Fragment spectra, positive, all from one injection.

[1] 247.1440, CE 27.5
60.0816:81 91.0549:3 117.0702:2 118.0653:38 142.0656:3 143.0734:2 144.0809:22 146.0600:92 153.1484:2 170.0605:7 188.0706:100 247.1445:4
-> C14H18N2O2, seen as [M+H]+. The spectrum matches Hypaphorine, C[N+](C)(C)C(Cc1c[nH]c2ccccc12)C(=O)[O-] (MSI level 2). No standard was run, so an isomer is possible. Class: Organic acids and derivatives > Carboxylic acids and derivatives. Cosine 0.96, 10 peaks.
Peak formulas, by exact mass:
60.0816 = C3H10N+ protonated trimethylamine
91.0549 = C7H7+
117.0702 = C9H9+
118.0653 = C8H8N+ from *c1c[nH]c2ccccc12
142.0656 = C10H8N+
144.0809 = C10H10N+
146.0600 = C9H8NO+
170.0605 = C11H8NO+ (C3H11NO lost)
188.0706 = C11H10NO2+ (C3H9N lost)
247.1445 = C14H19N2O2+ (precursor)

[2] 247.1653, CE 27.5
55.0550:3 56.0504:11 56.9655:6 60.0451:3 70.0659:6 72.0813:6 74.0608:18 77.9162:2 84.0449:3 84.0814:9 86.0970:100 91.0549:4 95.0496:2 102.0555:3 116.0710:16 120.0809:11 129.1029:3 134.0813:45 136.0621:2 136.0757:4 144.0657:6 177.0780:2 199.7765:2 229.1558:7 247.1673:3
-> Likely formula C11H22N2O4 ([M+H]+, ion C11H23N2O4+). Likely class: Carboxylic acids and derivatives.
Chance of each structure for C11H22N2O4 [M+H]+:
0.10 CCC(C)C(N)C(=O)NC(C(=O)OC)C(C)O (in silico)
0.90 none of these
Peak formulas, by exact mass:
56.0504 = C3H6N+
70.0659 = C4H8N+
72.0813 = C4H10N+
74.0608 = C3H8NO+
84.0814 = C5H10N+
86.0970 = C5H12N+
91.0549 = C7H7+
116.0710 = C5H10NO2+
120.0809 = C8H10N+
134.0813 = C5H12NO3+
144.0657 = C6H10NO3+
229.1558 = C11H21N2O3+ (H2O lost)
247.1673 = C11H23N2O4+ (precursor)

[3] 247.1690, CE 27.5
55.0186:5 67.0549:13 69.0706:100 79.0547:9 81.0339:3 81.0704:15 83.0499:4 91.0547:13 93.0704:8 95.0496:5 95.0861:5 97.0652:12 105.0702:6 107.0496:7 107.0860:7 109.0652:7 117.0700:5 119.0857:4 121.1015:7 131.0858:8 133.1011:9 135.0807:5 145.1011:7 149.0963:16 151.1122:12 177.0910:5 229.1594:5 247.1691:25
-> The ion is C16H23O2+.
Peak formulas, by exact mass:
55.0186 = C3H3O+
67.0549 = C5H7+
69.0706 = C5H9+
79.0547 = C6H7+
81.0704 = C6H9+
91.0547 = C7H7+
93.0704 = C7H9+
95.0496 = C6H7O+
95.0861 = C7H11+
97.0652 = C6H9O+
105.0702 = C8H9+
107.0496 = C7H7O+
107.0860 = C8H11+
109.0652 = C7H9O+
117.0700 = C9H9+
121.1015 = C9H13+
131.0858 = C10H11+
133.1011 = C10H13+
135.0807 = C9H11O+
145.1011 = C11H13+
149.0963 = C10H13O+ (C6H10O lost)
151.1122 = C10H15O+ (C6H8O lost)
177.0910 = C11H13O2+ (C5H10 lost)
229.1594 = C16H21O+ (H2O lost)
247.1691 = C16H23O2+ (precursor)

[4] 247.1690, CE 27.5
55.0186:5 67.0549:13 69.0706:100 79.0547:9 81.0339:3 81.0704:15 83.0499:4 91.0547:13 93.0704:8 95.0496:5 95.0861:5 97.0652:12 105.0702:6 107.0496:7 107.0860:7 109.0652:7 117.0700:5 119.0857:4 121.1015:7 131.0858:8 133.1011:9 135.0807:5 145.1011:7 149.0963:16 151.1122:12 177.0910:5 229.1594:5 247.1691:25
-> The ion is C16H23O2+.
Peak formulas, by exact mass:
55.0186 = C3H3O+
67.0549 = C5H7+
69.0706 = C5H9+
79.0547 = C6H7+
81.0704 = C6H9+
91.0547 = C7H7+
93.0704 = C7H9+
95.0496 = C6H7O+
95.0861 = C7H11+
97.0652 = C6H9O+
105.0702 = C8H9+
107.0496 = C7H7O+
107.0860 = C8H11+
109.0652 = C7H9O+
117.0700 = C9H9+
121.1015 = C9H13+
131.0858 = C10H11+
133.1011 = C10H13+
135.0807 = C9H11O+
145.1011 = C11H13+
149.0963 = C10H13O+ (C6H10O lost)
151.1122 = C10H15O+ (C6H8O lost)
177.0910 = C11H13O2+ (C5H10 lost)
229.1594 = C16H21O+ (H2O lost)
247.1691 = C16H23O2+ (precursor)

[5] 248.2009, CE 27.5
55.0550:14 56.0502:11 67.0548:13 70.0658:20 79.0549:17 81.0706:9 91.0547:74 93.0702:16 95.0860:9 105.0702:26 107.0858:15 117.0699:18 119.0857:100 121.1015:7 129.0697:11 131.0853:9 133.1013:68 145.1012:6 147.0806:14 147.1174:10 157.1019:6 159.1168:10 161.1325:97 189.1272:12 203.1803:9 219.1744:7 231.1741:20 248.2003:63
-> Likely formula C16H25NO ([M+H]+, ion C16H26NO+).
Peak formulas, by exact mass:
55.0550 = C4H7+
56.0502 = C3H6N+
67.0548 = C5H7+
70.0658 = C4H8N+
79.0549 = C6H7+
81.0706 = C6H9+
91.0547 = C7H7+
93.0702 = C7H9+
95.0860 = C7H11+
105.0702 = C8H9+
107.0858 = C8H11+
117.0699 = C9H9+
119.0857 = C9H11+
121.1015 = C9H13+
129.0697 = C10H9+
131.0853 = C10H11+
133.1013 = C10H13+
145.1012 = C11H13+
147.0806 = C10H11O+
147.1174 = C11H15+
159.1168 = C12H15+ (C4H11NO lost)
161.1325 = C12H17+ (C4H9NO lost)
189.1272 = C13H17O+ (C3H9N lost)
203.1803 = C15H23+ (CH3NO lost)
219.1744 = C15H23O+ (CH3N lost)
231.1741 = C16H23O+ (NH3 lost)
248.2003 = C16H26NO+ (precursor)

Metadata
Organism listed for the study: Ginkgo biloba
MS platform: Q Exactive
Study: Reference metabolome of Ginkgo biloba, several tissues, redundant spectra removed
